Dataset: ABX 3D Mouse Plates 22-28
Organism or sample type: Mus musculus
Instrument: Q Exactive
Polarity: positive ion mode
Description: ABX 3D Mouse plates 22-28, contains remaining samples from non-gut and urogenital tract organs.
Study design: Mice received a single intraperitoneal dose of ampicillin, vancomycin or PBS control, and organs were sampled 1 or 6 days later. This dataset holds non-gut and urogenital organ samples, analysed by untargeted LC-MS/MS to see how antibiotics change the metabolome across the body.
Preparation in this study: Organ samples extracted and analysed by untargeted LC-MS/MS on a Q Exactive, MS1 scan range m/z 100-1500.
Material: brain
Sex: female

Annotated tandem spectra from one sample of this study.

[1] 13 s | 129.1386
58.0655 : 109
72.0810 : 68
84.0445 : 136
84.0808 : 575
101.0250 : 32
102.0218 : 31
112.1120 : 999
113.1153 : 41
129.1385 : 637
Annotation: Composition C7H17N2+; not identified further. May be an in-source fragment.
Peak assignments: 129.1385 C7H17N2+ (precursor); 112.1120 C7H14N+; 84.0808 C5H10N+; 72.0810 C4H10N+; 58.0655 C3H8N+

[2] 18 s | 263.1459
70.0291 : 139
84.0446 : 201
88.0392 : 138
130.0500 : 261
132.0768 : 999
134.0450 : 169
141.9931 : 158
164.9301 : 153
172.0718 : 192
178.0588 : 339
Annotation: Composition C8H19N6O4+; not identified further. Likely class: Carboxylic acids and derivatives.
Peak assignments: 172.0718 C6H10N3O3+; 134.0450 C4H8NO4+; 132.0768 C4H10N3O2+; 130.0500 C5H8NO3+; 88.0392 C3H6NO2+; 84.0446 C4H6NO+; 70.0291 C3H4NO+

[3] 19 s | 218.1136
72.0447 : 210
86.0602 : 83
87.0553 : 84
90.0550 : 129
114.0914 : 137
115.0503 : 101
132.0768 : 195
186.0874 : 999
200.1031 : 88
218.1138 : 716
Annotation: Composition C8H16N3O4+; not identified further.
Peak assignments: 218.1138 C8H16N3O4+ (precursor); 200.1031 C8H14N3O3+; 186.0874 C7H12N3O3+; 132.0768 C4H10N3O2+; 115.0503 C4H7N2O2+; 114.0914 C6H12NO+; 90.0550 C3H8NO2+; 87.0553 C3H7N2O+; 86.0602 C4H8NO+; 72.0447 C3H6NO+

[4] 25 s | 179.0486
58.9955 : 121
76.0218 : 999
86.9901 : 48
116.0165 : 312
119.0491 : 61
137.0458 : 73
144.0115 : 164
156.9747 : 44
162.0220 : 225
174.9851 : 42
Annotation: C5H11N2O3S+; most likely C5H10N2O3S as [M+H]+. No structure assigned.
Chance of each structure for C5H10N2O3S [M+H]+: 0.38 Cys-gly, NC(CS)C(=O)NCC(=O)O; 0.04 formamidomethyl (2R)-2-amino-3-sulfanylpropanoate, NC(CS)C(=O)OCNC=O; 0.58 something else
Peak assignments: 162.0220 C5H8NO3S+; 144.0115 C5H6NO2S+; 116.0165 C4H6NOS+; 86.9901 C3H3OS+; 76.0218 C2H6NS+; 58.9955 C2H3S+

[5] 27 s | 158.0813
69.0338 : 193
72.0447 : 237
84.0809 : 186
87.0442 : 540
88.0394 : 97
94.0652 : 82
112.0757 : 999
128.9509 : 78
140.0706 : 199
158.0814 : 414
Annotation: Composition C7H12NO3+; not identified further.
Peak assignments: 158.0814 C7H12NO3+ (precursor); 140.0706 C7H10NO2+; 112.0757 C6H10NO+; 94.0652 C6H8N+; 88.0394 C3H6NO2+; 87.0442 C4H7O2+; 84.0809 C5H10N+; 72.0447 C3H6NO+; 69.0338 C4H5O+

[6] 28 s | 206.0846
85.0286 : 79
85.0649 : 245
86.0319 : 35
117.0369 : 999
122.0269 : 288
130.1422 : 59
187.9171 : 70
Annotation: C8H16NO3S+; most likely C8H15NO3S as [M+H]+. No structure assigned. Likely class: Carboxylic acids and derivatives.
Chance of each structure for C8H15NO3S [M+H]+: 0.20 CCC(=O)CCSCC(N)C(=O)O (in silico); 0.80 something else
Peak assignments: 122.0269 C3H8NO2S+; 117.0369 C5H9OS+; 85.0649 C5H9O+; 85.0286 C4H5O2+

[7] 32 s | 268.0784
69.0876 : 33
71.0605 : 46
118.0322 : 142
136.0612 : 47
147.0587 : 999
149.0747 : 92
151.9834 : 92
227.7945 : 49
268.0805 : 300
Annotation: C8H18N3O3S2+; most likely C8H17N3O3S2 as [M+H]+. No structure assigned. Likely class: Carboxylic acids and derivatives.
Chance of each structure for C8H17N3O3S2 [M+H]+: 0.21 NCCC(=O)NCCSSCC(N)C(=O)O (in silico); 0.79 something else
Peak assignments: 268.0805 C8H18N3O3S2+ (precursor); 151.9834 C3H6NO2S2+; 149.0747 C5H13N2OS+; 147.0587 C5H11N2OS+; 118.0322 C4H8NOS+; 71.0605 C3H7N2+

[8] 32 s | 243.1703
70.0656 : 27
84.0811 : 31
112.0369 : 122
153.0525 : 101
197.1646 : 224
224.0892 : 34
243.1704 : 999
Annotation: Composition C12H23N2O3+; not identified further.
Peak assignments: 243.1704 C12H23N2O3+ (precursor); 197.1646 C11H21N2O+; 84.0811 C5H10N+; 70.0656 C4H8N+

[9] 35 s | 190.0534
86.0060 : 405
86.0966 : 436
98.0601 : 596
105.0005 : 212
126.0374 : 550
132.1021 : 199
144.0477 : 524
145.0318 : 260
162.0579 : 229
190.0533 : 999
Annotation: Composition C7H12NO3S+; not identified further. Likely class: Carboxylic acids and derivatives.
Peak assignments: 190.0533 C7H12NO3S+ (precursor); 162.0579 C6H12NO2S+; 145.0318 C6H9O2S+; 144.0477 C6H10NOS+; 126.0374 C6H8NS+; 105.0005 C3H5O2S+; 98.0601 C5H8NO+; 86.0966 C5H12N+; 86.0060 C3H4NS+

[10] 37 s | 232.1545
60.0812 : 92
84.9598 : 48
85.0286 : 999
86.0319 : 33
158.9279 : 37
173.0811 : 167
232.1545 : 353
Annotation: C11H21NO4, seen as [M+H]+: CAR 4:0. The spectrum gives chain length, not branching or attachment site. Class: acylcarnitine.
Peak assignments: 232.1545 C11H22NO4+ (precursor); 173.0811 C8H13O4+; 85.0286 C4H5O2+; 60.0812 C3H10N+

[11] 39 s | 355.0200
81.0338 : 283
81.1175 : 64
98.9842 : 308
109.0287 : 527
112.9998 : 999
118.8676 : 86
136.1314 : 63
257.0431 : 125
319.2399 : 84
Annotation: C7H17O12P2+; most likely C7H16O12P2 as [M+H]+. No structure assigned.
Chance of each structure for C7H16O12P2 [M+H]+: 0.11 COP(=O)(O)OC1C(O)C(O)C(O)C(O)C1OP(=O)(O)O (in silico); 0.05 COP(=O)(O)OC1C(O)C(O)C(OP(=O)(O)O)C(O)C1O (in silico); 0.05 COP(=O)(O)OC1C(O)C(O)C(O)C(OP(=O)(O)O)C1O (in silico); 0.79 something else
Peak assignments: 257.0431 C7H14O8P+; 112.9998 CH6O4P+; 109.0287 C6H5O2+; 98.9842 H4O4P+; 81.0338 C5H5O+

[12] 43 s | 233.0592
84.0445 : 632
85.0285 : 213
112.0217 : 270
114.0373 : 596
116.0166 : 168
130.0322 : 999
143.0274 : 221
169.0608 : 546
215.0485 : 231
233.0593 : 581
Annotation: Composition C8H13N2O4S+; not identified further. Likely class: Carboxylic acids and derivatives.
Peak assignments: 233.0593 C8H13N2O4S+ (precursor); 215.0485 C8H11N2O3S+; 169.0608 C7H9N2O3+; 143.0274 C5H7N2OS+; 130.0322 C5H8NOS+; 116.0166 C4H6NOS+; 114.0373 C5H8NS+; 112.0217 C5H6NS+; 85.0285 C4H5O2+; 84.0445 C4H6NO+

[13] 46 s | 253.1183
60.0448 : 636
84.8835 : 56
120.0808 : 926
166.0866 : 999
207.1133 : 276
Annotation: Ser-phe, NC(CO)C(=O)NC(Cc1ccccc1)C(=O)O or a close isomer (C12H16N2O4, [M+H]+). Likely class: Carboxylic acids and derivatives.
Chance of each structure for C12H16N2O4 [M+H]+: 0.93 Ser-phe, NC(CO)C(=O)NC(Cc1ccccc1)C(=O)O; 0.07 something else
Peak assignments: 207.1133 C11H15N2O2+; 166.0866 C9H12NO2+; 120.0808 C8H10N+; 60.0448 C2H6NO+

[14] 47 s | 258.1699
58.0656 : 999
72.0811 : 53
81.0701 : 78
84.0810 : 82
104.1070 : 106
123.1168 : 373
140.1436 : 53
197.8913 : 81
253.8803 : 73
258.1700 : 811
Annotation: C13H24NO4+; most likely C13H23NO4 as [M+H]+. No structure assigned.
Chance of each structure for C13H23NO4 [M+H]+: 0.39 4-oxo-4-(2,2,6,6-tetramethylpiperidin-4-yl)oxybutanoic acid, CC1(C)CC(OC(=O)CCC(=O)O)CC(C)(C)N1; 0.07 COC(=O)CC(=O)OC1CC(C)(C)NC(C)(C)C1; 0.54 something else
Peak assignments: 258.1700 C13H24NO4+ (precursor); 140.1436 C9H18N+; 123.1168 C9H15+; 104.1070 C5H14NO+; 84.0810 C5H10N+; 81.0701 C6H9+; 72.0811 C4H10N+; 58.0656 C3H8N+

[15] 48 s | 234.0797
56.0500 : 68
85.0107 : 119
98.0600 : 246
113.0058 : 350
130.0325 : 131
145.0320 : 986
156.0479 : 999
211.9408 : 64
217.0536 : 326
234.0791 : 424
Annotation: C9H16NO4S+; most likely C9H15NO4S as [M+H]+. No structure assigned. Likely class: Carboxylic acids and derivatives.
Chance of each structure for C9H15NO4S [M+H]+: 0.11 COC(=O)CCCC1NC(C(=O)O)CS1 (in silico); 0.06 COC1COCCC12NC(C(=O)O)CS2; 0.04 COC(=O)CCC1(C)NC(C(=O)O)CS1 (in silico); 0.79 something else
Peak assignments: 234.0791 C9H16NO4S+ (precursor); 217.0536 C9H13O4S+; 156.0479 C7H10NOS+; 145.0320 C6H9O2S+; 130.0325 C5H8NOS+; 113.0058 C5H5OS+; 98.0600 C5H8NO+; 85.0107 C4H5S+; 56.0500 C3H6N+

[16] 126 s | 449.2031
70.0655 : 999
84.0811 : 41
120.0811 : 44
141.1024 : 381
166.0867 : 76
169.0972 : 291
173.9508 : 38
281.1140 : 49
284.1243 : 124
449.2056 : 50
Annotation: C21H29N4O7+; most likely C21H28N4O7 as [M+H]+. No structure assigned. Likely class: Polypeptides.
Chance of each structure for C21H28N4O7 [M+H]+: 0.15 CC(NC(=O)C1CCCN1)C(=O)NC(CC(=O)O)C(=O)NC(Cc1ccccc1)C(=O)O (in silico); 0.09 CC(N)C(=O)N1CCCC1C(=O)NC(CC(=O)O)C(=O)NC(Cc1ccccc1)C(=O)O (in silico); 0.76 something else
Peak assignments: 449.2056 C21H29N4O7+ (precursor); 284.1243 C12H18N3O5+; 281.1140 C13H17N2O5+; 169.0972 C8H13N2O2+; 166.0867 C9H12NO2+; 141.1024 C7H13N2O+; 120.0811 C8H10N+; 84.0811 C5H10N+; 70.0655 C4H8N+

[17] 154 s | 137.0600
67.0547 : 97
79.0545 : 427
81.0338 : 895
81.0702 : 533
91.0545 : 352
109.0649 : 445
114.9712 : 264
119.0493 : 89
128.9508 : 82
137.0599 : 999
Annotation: Composition C8H9O2+; not identified further.
Peak assignments: 137.0599 C8H9O2+ (precursor); 119.0493 C8H7O+; 109.0649 C7H9O+; 91.0545 C7H7+; 81.0702 C6H9+; 81.0338 C5H5O+; 79.0545 C6H7+; 67.0547 C5H7+

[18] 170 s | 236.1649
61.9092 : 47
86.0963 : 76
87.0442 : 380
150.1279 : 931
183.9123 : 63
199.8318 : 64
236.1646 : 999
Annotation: Composition C14H22NO2+; not identified further.
Chance of each structure for C14H21NO2 [M+H]+: 0.10 4-(N-butylanilino)butanoic acid, CCCCN(CCCC(=O)O)c1ccccc1; 0.07 4-(4-tert-butylanilino)butanoic acid, CC(C)(C)c1ccc(NCCCC(=O)O)cc1; 0.83 something else
Peak assignments: 236.1646 C14H22NO2+ (precursor); 150.1279 C10H16N+; 87.0442 C4H7O2+; 86.0963 C5H12N+

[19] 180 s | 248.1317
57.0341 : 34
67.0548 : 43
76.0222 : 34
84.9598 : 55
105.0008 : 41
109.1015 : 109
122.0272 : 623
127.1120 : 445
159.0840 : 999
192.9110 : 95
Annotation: C11H22NO3S+; most likely C11H21NO3S as [M+H]+. No structure assigned. Likely class: Carboxylic acids and derivatives.
Chance of each structure for C11H21NO3S [M+H]+: 0.10 CCCCCC(=O)CCSCC(N)C(=O)O (in silico); 0.90 something else
Peak assignments: 159.0840 C8H15OS+; 127.1120 C8H15O+; 122.0272 C3H8NO2S+; 109.1015 C8H13+; 105.0008 C3H5O2S+; 67.0548 C5H7+

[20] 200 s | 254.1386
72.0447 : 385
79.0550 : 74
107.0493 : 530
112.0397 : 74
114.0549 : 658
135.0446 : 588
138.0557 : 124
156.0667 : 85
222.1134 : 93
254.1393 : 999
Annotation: Composition C13H20NO4+; not identified further.
Peak assignments: 254.1393 C13H20NO4+ (precursor); 222.1134 C12H16NO3+; 138.0557 C7H8NO2+; 135.0446 C8H7O2+; 114.0549 C5H8NO2+; 112.0397 C5H6NO2+; 107.0493 C7H7O+; 79.0550 C6H7+; 72.0447 C3H6NO+
